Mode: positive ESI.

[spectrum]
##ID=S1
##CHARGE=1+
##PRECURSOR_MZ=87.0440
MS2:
(53.002 | 6) (C3HO+ (loss of CH6O))
(57.034 | 10) (C3H5O+ (loss of CH2O))
(59.038 | 7)
(59.049 | 20) (C3H7O+ (loss of CO))
(61.029 | 5) (C2H5O2+ (loss of C2H2))
(69.034 | 74) (C4H5O+ (loss of H2O))
(69.070 | 60)
(70.065 | 7)
(72.044 | 11)
(75.044 | 4)
(87.044 | 100) (C4H7O2+ precursor)
ID: Ion C4H7O2+, likely [M+H]+ of C4H6O2; structure open. Eluted at 1.7 min.
Candidates for C4H6O2 [M+H]+, with the chance of each: 1,4-Butynediol, OCC#CCO (0.05); O=C1CCOC1 (0.03); CC(=O)C(C)=O (0.03); something else (0.89)

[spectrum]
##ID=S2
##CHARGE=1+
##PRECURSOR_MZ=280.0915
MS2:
(86.096 | 9) (C5H12N+)
(104.107 | 55) (C5H14NO+ choline)
(162.112 | 18) (C7H16NO3+)
(163.116 | 23)
(221.018 | 100) (C5H11NaO6P+ from *CCOP(=O)([O-])OCC(O)CO)
(280.092 | 55) (C8H20NNaO6P+ precursor)
ID: Glycero-3-phosphocholine, C[N+](C)(C)CCOP(=O)([O-])OCC(O)CO; C8H20NO6P, [M+Na]+. No standard was run. Likely class: Glycerophospholipids. Eluted at 1.7 min.
Candidates for C8H20NO6P [M+Na]+, with the chance of each: Glycero-3-phosphocholine, C[N+](C)(C)CCOP(=O)([O-])OCC(O)CO (0.94); something else (0.06)

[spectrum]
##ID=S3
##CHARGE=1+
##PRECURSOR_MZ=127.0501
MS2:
(53.039 | 3)
(55.018 | 3)
(55.055 | 2)
(57.935 | 1)
(69.034 | 1)
(71.049 | 3)
(81.045 | 100) (C4H5N2+ (loss of CH2O2))
(83.013 | 1)
(83.049 | 2)
(83.060 | 3)
(99.044 | 4)
(99.055 | 5) (C4H7N2O+ (loss of CO))
(109.028 | 7)
(109.040 | 2)
(116.972 | 1)
(127.050 | 58) (C5H7N2O2+ precursor)
ID: Ion C5H7N2O2+, likely [M+H]+ of C5H6N2O2; structure open. Eluted at 1.9 min.
Candidates for C5H6N2O2 [M+H]+, with the chance of each: 4-imidazoleacetic acid, O=C(O)Cc1cnc[nH]1 (0.38); 4,5-dihydropyrimidine-4-carboxylic acid, O=C(O)C1CC=NC=N1 (0.07); something else (0.55)

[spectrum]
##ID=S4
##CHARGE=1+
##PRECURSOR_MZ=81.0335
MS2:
(50.015 | 1)
(51.023 | 3)
(52.019 | 1)
(53.039 | 98) (C4H5+ (loss of CO))
(54.034 | 19)
(65.039 | 2)
(66.047 | 1)
(79.054 | 33)
(81.034 | 100) (C5H5O+ precursor)
ID: The ion is C5H5O+. Eluted at 1.9 min.

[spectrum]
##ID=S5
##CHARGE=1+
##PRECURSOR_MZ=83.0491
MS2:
(53.002 | 1)
(53.039 | 3) (C4H5+ (loss of CH2O))
(55.018 | 2)
(55.055 | 48) (C4H7+ (loss of CO))
(56.050 | 4)
(83.049 | 100) (C5H7O+ precursor)
ID: The ion is C5H7O+. May be an in-source fragment. Eluted at 1.9 min.

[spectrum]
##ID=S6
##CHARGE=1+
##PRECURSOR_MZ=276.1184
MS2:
(84.044 | 18) (C4H6NO+)
(86.096 | 1)
(101.071 | 10) (C4H9N2O+)
(102.055 | 3) (C4H8NO2+)
(130.050 | 100) (C5H8NO3+)
(147.076 | 88) (C5H11N2O3+)
(168.066 | 1) (C8H10NO3+)
(196.060 | 2) (C9H10NO4+ (loss of CH8N2O2))
(213.087 | 3) (C9H13N2O4+ (loss of CH5NO2))
(241.081 | 3) (C10H13N2O5+ (loss of H2O + NH3))
(242.066 | 3)
(259.093 | 2) (C10H15N2O6+ (loss of NH3))
(276.119 | 11) (C10H18N3O6+ precursor)
ID: Level 2: gamma-Glutamylglutamine | C10H17N3O6 | [M+H]+ | N=C(O)CCC(N=C(O)CCC(N)C(=O)O)C(=O)O Could also be Glu-Gln (NC(=O)CCC(NC(=O)C(N)CCC(=O)O)C(=O)O). Compound class: Carboxylic acids and derivatives. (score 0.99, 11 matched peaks). Eluted at 1.9 min.

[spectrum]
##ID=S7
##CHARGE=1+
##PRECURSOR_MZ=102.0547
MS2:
(55.970 | 2)
(56.050 | 100) (C3H6N+ (loss of CH2O2))
(57.034 | 3)
(57.070 | 6)
(58.065 | 19) (C3H8N+ (loss of CO2))
(59.073 | 3)
(59.930 | 4)
(60.045 | 25) (C2H6NO+ (loss of C2H2O))
(67.054 | 6)
(72.044 | 6) (C3H6NO+ (loss of CH2O))
(72.081 | 6)
(74.060 | 24) (C3H8NO+ (loss of CO))
(74.068 | 7)
(74.096 | 30)
(84.044 | 13) (C4H6NO+ (loss of H2O))
(84.081 | 4)
(84.089 | 7)
(85.028 | 23) (C4H5O2+ (loss of NH3))
(85.065 | 6)
(85.082 | 2)
(87.068 | 89)
(102.055 | 54) (C4H8NO2+ precursor)
ID: Ion C4H8NO2+, likely [M+H]+ of C4H7NO2; structure open. Eluted at 2.0 min.
Candidates for C4H7NO2 [M+H]+, with the chance of each: Acetoacetamide, CC(=O)CC(N)=O (0.09); 4-aminooxolan-2-one, NC1COC(=O)C1 (0.06); Diacetamide, CC(=O)NC(C)=O (0.05); N-[(E)-2-hydroxyethenyl]acetamide, CC(=O)NC=CO (0.03); something else (0.77)

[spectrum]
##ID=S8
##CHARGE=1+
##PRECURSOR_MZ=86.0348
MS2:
(56.050 | 11)
(56.965 | 9)
(57.058 | 3)
(58.037 | 5)
(58.065 | 12)
(68.049 | 13)
(69.008 | 100) (C2HN2O+ (loss of NH3))
(69.034 | 4)
(69.070 | 10)
(71.073 | 11)
(74.074 | 3)
(86.031 | 9)
(86.036 | 65) (C2H4N3O+ precursor)
ID: Ion C2H4N3O+, likely [M+H]+ of C2H3N3O; structure open. Eluted at 2.0 min.
Candidates for C2H3N3O [M+H]+, with the chance of each: N=c1cn[nH]o1 (0.17); cyanourea, N#CNC(N)=O (0.03); something else (0.80)

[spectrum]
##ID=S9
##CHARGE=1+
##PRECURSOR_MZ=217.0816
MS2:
(56.050 | 5) (C3H6N+)
(58.065 | 7) (C3H8N+)
(70.065 | 3)
(86.035 | 1)
(102.055 | 67) (C4H8NO2+)
(126.019 | 1)
(130.050 | 2)
(134.828 | 2)
(142.025 | 3)
(143.082 | 28) (C6H11N2O2+ (loss of C2H2O3))
(145.097 | 4) (C6H13N2O2+ (loss of C2O3))
(164.020 | 2)
(171.076 | 12) (C7H11N2O3+ (loss of CH2O2))
(181.047 | 3)
(189.087 | 100) (C7H13N2O4+ (loss of CO))
(199.073 | 2)
(217.083 | 21) (C8H13N2O5+ precursor)
ID: Ion C8H13N2O5+, likely [M+H]+ of C8H12N2O5; structure open. Likely class: Carboxylic acids and derivatives. Eluted at 2.0 min.
Candidates, with the chance of each: 2-[4-(carboxymethyl)-3-oxopiperazin-1-yl]acetic acid, O=C(O)CN1CCN(CC(=O)O)C(=O)C1 as [M+H]+ (0.19); Ethylenediaminetriacetic acid, O=C(O)CNCCN(CC(=O)O)CC(=O)O as [M+H-H2O]+ (0.13); CC(C(=O)O)N1CC(C(=O)O)NCC1=O as [M+H]+ (in silico) (0.03); something else (0.65)

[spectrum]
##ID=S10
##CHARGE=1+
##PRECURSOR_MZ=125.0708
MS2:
(55.935 | 1)
(69.034 | 2) (C4H5O+ (loss of C2H4N2))
(69.045 | 3) (C3H5N2+ (loss of C3H4O))
(69.070 | 1)
(79.018 | 3) (C5H3O+ (loss of CH6N2))
(79.054 | 1)
(81.045 | 1)
(81.070 | 1)
(84.044 | 1)
(91.922 | 1)
(96.068 | 26)
(97.008 | 2)
(97.029 | 6)
(97.039 | 3) (C4H5N2O+ (loss of C2H4))
(97.076 | 36) (C5H9N2+ (loss of CO))
(97.101 | 1)
(110.048 | 2)
(125.071 | 100) (C6H9N2O+ precursor)
ID: The ion is C6H9N2O+. May be an in-source fragment. Eluted at 2.1 min.

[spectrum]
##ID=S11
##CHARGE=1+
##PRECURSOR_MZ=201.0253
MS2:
(69.992 | 1)
(87.019 | 15) (C2H3N2O2+)
(114.030 | 5) (C3H4N3O2+ (loss of C2HNO3))
(115.014 | 88) (C3H3N2O3+ (loss of C2H2N2O2))
(130.025 | 100) (C3H4N3O3+ (loss of C2HNO2))
(133.024 | 10) (C3H5N2O4+ (loss of C2N2O))
(157.036 | 7) (C4H5N4O3+ (loss of CO2))
(157.061 | 2)
(158.020 | 2)
(201.025 | 26) (C5H5N4O5+ precursor)
ID: Ion C5H5N4O5+, likely [M+H]+ of C5H4N4O5; structure open. Eluted at 2.1 min.

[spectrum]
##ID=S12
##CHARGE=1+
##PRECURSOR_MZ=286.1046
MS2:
(60.081 | 3)
(63.042 | 2)
(85.024 | 2)
(86.096 | 9) (C5H12N+)
(104.107 | 100) (C5H14NO+)
(184.073 | 26) (C5H15NO4P+)
(209.021 | 3)
(268.095 | 8) (C9H19NO6P+ (loss of H2O))
(286.105 | 28) (C9H21NO7P+ precursor)
ID: The ion is C9H21NO7P+. Likely class: Glycerophospholipids. Eluted at 2.1 min.
Candidates, with the chance of each: alpha-lysophosphatidylcholine, C[N+](C)(C)CCOP(=O)(O)OCC(CO)OC=O as [M+H]+ (0.23); C[N+](C)(C)CCOP(=O)([O-])OCC(O)COC=O as [M+H]+ (in silico) (0.14); something else (0.63)

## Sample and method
Sample origin: Homo sapiens
Preparation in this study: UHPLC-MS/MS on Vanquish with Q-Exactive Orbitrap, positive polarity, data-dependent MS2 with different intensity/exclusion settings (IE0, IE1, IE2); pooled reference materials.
Material: plasma
Method: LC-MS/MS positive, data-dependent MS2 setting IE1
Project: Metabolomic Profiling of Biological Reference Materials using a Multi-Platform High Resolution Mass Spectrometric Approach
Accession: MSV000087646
